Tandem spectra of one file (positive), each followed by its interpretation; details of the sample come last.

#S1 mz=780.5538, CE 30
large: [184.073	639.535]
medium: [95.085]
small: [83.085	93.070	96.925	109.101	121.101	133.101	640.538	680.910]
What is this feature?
Ion formula C44H79NO8P+; adduct and structure open. Class: Glycerophospholipids. Confidence 1.00. Retention 12.7 min.
Assigned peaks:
  83.085 C6H11+
  93.070 C7H9+
  95.085 C7H11+
  109.101 C8H13+
  121.101 C9H13+
  133.101 C10H13+
  184.073 C5H15NO4P+
  639.535 C42H71O4+

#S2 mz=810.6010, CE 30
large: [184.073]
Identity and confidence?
[M+H]+ of PC 38:4, C46H84NO8P. Confidence 0.98. Retention 12.7 min.
Assigned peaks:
  184.073 C5H15NO4P+

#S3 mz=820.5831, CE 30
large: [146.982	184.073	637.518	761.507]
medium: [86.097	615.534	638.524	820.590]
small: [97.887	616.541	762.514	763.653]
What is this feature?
Ion formula probably C45H84NNaO8P+. Retention 12.7 min.
Assigned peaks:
  86.097 C5H12N+
  146.982 C2H5NaO4P+
  615.534 C40H71O4+
  637.518 C42H69O4+
  638.524 C36H74NNaO4P+
  761.507 C42H75NaO8P+
  820.590 C45H84NNaO8P+ (precursor)

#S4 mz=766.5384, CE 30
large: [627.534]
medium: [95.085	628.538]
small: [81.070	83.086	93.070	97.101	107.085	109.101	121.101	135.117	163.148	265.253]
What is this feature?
Ion formula C43H77NO8P+; adduct and structure open. Class: Glycerophospholipids. Confidence 0.99. Retention 12.7 min.
Assigned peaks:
  81.070 C6H9+
  83.086 C6H11+
  93.070 C7H9+
  95.085 C7H11+
  97.101 C7H13+
  107.085 C8H11+
  109.101 C8H13+
  121.101 C9H13+
  135.117 C10H15+
  163.148 C12H19+
  265.253 C18H33O+
  627.534 C41H71O4+

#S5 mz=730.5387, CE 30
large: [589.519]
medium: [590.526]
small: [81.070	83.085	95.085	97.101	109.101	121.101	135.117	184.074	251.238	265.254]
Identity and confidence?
Ion formula C40H77NO8P+; adduct and structure open. Class: Glycerophospholipids. Confidence 1.00. Retention 12.7 min.
Assigned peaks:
  81.070 C6H9+
  83.085 C6H11+
  95.085 C7H11+
  97.101 C7H13+
  109.101 C8H13+
  121.101 C9H13+
  135.117 C10H15+
  184.074 C5H15NO4P+
  589.519 C38H69O4+
  590.526 C34H73NO4P+

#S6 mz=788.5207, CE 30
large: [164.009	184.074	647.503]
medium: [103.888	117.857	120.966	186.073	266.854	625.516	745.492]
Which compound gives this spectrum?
Ion formula C43H76NNaO8P+; adduct and structure open. Class: Glycerophospholipids. This ion alone may not settle the call. Confidence 0.97. Retention 12.7 min.
Assigned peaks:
  164.009 C2H8NNaO4P+
  186.073 C6H13NNaO4+
  647.503 C39H70NO4P+•

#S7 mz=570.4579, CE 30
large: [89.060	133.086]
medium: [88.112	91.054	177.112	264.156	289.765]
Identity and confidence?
Ion formula C29H64NO9+; adduct and structure open. Class: Organooxygen compounds. Confidence 0.97. Retention 12.7 min.
Assigned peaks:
  89.060 C4H9O2+
  91.054 C7H7+
  133.086 C6H13O3+
  177.112 C8H17O4+

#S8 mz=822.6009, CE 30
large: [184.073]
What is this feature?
Ion formula probably C47H85NO8P+. Retention 12.7 min.
Assigned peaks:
  184.073 C5H15NO4P+

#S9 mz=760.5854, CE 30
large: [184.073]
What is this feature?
Likely formula C42H82NO8P ([M+H]+, ion C42H83NO8P+). Class: Glycerophospholipids. Confidence 0.94. Retention 12.7 min.
Assigned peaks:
  184.073 C5H15NO4P+

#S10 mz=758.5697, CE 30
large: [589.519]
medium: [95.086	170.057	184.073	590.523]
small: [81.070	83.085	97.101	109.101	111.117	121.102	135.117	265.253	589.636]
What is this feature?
Likely formula C42H80NO8P ([M+H]+, ion C42H81NO8P+). Class: Glycerophospholipids. Confidence 0.99. Retention 12.8 min.
Assigned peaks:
  81.070 C6H9+
  83.085 C6H11+
  95.086 C7H11+
  97.101 C7H13+
  109.101 C8H13+
  111.117 C8H15+
  121.102 C9H13+
  135.117 C10H15+
  170.057 C4H13NO4P+
  184.073 C5H15NO4P+
  589.519 C38H69O4+
Possible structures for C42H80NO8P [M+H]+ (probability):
  CCCCCCCC=CCCCCCCCC(=O)OCC(COP(=O)(O)OCCN(C)C)OC(=O)CCCCCCCC=CCCCCCCCC (in silico): 0.08
  PE-NMe2(20:2(11Z,14Z)/15:0), CCCCCC=CCC=CCCCCCCCCCC(=O)OCC(COP(=O)(O)OCCN(C)C)OC(=O)CCCCCCCCCCCCCC: 0.04
  CCCCCCCC=CCCCCCCCC(=O)OC(COC(=O)CCCCCCCC=CCCCCCCCC)COP(=O)(O)OCCN(C)C (in silico): 0.03
  something else: 0.85

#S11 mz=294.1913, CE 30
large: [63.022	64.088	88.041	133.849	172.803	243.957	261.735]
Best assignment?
No confident match or formula. Retention 12.8 min.

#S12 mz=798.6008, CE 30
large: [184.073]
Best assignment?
Ion formula probably C45H85NO8P+. Retention 12.8 min.
Assigned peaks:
  184.073 C5H15NO4P+

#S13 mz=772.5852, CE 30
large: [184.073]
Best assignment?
Likely formula C43H82NO8P ([M+H]+, ion C43H83NO8P+). Confidence 0.99. Retention 12.8 min.
Assigned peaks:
  184.073 C5H15NO4P+

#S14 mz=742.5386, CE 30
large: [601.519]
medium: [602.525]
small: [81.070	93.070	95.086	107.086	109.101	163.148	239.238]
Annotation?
phosphatidylethanolamine; PE 36:3; C41H76NO8P; [M+H]+. Retention 12.8 min.
Assigned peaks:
  81.070 C6H9+
  93.070 C7H9+
  95.086 C7H11+
  107.086 C8H11+
  109.101 C8H13+
  163.148 C12H19+
  601.519 C39H69O4+
  602.525 C35H73NO4P+

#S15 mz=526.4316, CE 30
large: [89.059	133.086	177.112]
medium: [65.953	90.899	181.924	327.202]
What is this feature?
Likely formula C27H56O8 ([M+NH4]+, ion C27H60NO8+). Class: Organooxygen compounds. Confidence 0.95. Retention 12.8 min.
Possible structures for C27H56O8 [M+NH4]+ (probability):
  CCCCCCCCCCCCCOCCOCCOCCOCCOCCOCCOCCO: 0.19
  CCCCCCCCCCCC(C)OCCOCCOCCOCCOCCOCCOCCO (in silico): 0.10
  something else: 0.71

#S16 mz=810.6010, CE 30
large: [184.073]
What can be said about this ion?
Likely formula C46H84NO8P ([M+H]+, ion C46H85NO8P+). Class: Glycerophospholipids. Confidence 1.00. Retention 12.8 min.
Assigned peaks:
  184.073 C5H15NO4P+

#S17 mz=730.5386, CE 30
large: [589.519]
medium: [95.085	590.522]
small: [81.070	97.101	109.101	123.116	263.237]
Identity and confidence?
PE 35:2, C40H76NO8P, [M+H]+; phosphatidylethanolamine by its class-specific fragments. Retention 12.8 min.
Assigned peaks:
  81.070 C6H9+
  95.085 C7H11+
  97.101 C7H13+
  109.101 C8H13+
  123.116 C9H15+
  263.237 C18H31O+
  589.519 C38H69O4+

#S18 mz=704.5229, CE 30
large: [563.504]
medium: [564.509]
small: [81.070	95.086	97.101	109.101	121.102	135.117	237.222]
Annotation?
phosphatidylethanolamine; PE 33:1; C38H74NO8P; [M+H]+. Retention 12.8 min.
Assigned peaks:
  81.070 C6H9+
  95.086 C7H11+
  97.101 C7H13+
  109.101 C8H13+
  121.102 C9H13+
  135.117 C10H15+
  237.222 C16H29O+
  563.504 C36H67O4+

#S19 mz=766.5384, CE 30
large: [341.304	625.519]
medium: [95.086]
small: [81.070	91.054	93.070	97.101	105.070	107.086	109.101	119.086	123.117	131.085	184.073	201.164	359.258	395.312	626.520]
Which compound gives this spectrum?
Ion formula C43H77NO8P+; adduct and structure open. Confidence 1.00. Retention 12.8 min.
Assigned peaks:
  81.070 C6H9+
  91.054 C7H7+
  93.070 C7H9+
  95.086 C7H11+
  97.101 C7H13+
  105.070 C8H9+
  107.086 C8H11+
  109.101 C8H13+
  119.086 C9H11+
  123.117 C9H15+
  131.085 C10H11+
  184.073 C5H15NO4P+
  201.164 C15H21+
  341.304 C21H41O3+
  359.258 C23H35O3+
  625.519 C41H69O4+

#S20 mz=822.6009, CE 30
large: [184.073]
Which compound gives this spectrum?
Ion formula C47H85NO8P+; adduct and structure open. Class: Glycerophospholipids. Confidence 0.99. Retention 12.8 min.
Assigned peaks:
  184.073 C5H15NO4P+

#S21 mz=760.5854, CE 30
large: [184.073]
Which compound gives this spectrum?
Lipid: PC 34:1 (C42H82NO8P, [M+H]+). Retention 12.8 min.
Assigned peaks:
  184.073 C5H15NO4P+

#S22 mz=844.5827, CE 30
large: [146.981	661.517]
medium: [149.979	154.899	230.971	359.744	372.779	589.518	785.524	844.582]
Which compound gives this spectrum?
Ion formula probably C47H84NNaO8P+. Retention 12.8 min.
Assigned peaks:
  146.981 C2H5NaO4P+
  149.979 C4HNNaO4+
  589.518 C38H69O4+
  844.582 C47H84NNaO8P+ (precursor)

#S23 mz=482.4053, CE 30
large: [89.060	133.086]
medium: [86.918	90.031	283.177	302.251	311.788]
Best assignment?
Likely formula C25H52O7 ([M+NH4]+, ion C25H56NO7+). Class: Organooxygen compounds. Confidence 0.94. Retention 12.9 min.
Possible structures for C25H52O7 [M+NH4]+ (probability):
  CCCCCCCCCCCCCOCCOCCOCCOCCOCCOCCO: 0.30
  CCCCCCCCCCCC(C)OCCOCCOCCOCCOCCOCCO (in silico): 0.04
  CC(C)CCCCCCCCCCOCCOCCOCCOCCOCCOCCO: 0.03
  something else: 0.63

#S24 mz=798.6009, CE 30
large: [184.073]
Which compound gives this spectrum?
Ion formula probably C45H85NO8P+. Retention 12.9 min.
Assigned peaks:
  184.073 C5H15NO4P+

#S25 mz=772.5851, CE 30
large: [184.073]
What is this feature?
Likely formula C43H82NO8P ([M+H]+, ion C43H83NO8P+). Class: Glycerophospholipids. Confidence 0.99. Retention 12.9 min.
Assigned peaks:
  184.073 C5H15NO4P+

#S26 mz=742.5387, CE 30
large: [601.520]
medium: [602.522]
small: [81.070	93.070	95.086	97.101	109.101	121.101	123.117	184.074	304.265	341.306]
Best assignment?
Ion formula C41H77NO8P+; adduct and structure open. Class: Glycerophospholipids. Confidence 1.00. Retention 12.9 min.
Assigned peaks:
  81.070 C6H9+
  93.070 C7H9+
  95.086 C7H11+
  97.101 C7H13+
  109.101 C8H13+
  121.101 C9H13+
  123.117 C9H15+
  184.074 C5H15NO4P+

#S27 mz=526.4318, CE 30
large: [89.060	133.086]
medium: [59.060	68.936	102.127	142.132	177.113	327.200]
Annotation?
Ion formula C27H60NO8+; adduct and structure open. Confidence 0.99. Retention 12.9 min.
Assigned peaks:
  327.200 C14H31O8+

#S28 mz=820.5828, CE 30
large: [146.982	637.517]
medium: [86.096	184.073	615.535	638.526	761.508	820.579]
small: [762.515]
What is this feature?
Ion formula probably C45H84NNaO8P+. Retention 12.9 min.
Assigned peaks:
  86.096 C5H12N+
  146.982 C2H5NaO4P+
  615.535 C40H71O4+
  761.508 C42H75NaO8P+
  820.579 C45H84NNaO8P+ (precursor)

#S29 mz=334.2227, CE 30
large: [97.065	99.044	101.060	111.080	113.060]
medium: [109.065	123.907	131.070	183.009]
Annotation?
Ion formula C16H32NO6+; adduct and structure open. Confidence 0.95. Retention 12.9 min.
Assigned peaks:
  97.065 C6H9O+
  99.044 C5H7O2+
  101.060 C5H9O2+
  109.065 C7H9O+
  111.080 C7H11O+
  113.060 C6H9O2+
  131.070 C6H11O3+

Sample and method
Sample origin: Caenorhabditis elegans
Mass spectrometer: Thermo Orbitrap ID-X Tribrid
Material: whole worms (day 1 adults)
Genotype: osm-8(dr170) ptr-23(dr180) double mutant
Medium: NGM plates with OP50, 51 mM NaCl
Method: positive mode lipidomics, C18
Time: day 1 adult
Sample: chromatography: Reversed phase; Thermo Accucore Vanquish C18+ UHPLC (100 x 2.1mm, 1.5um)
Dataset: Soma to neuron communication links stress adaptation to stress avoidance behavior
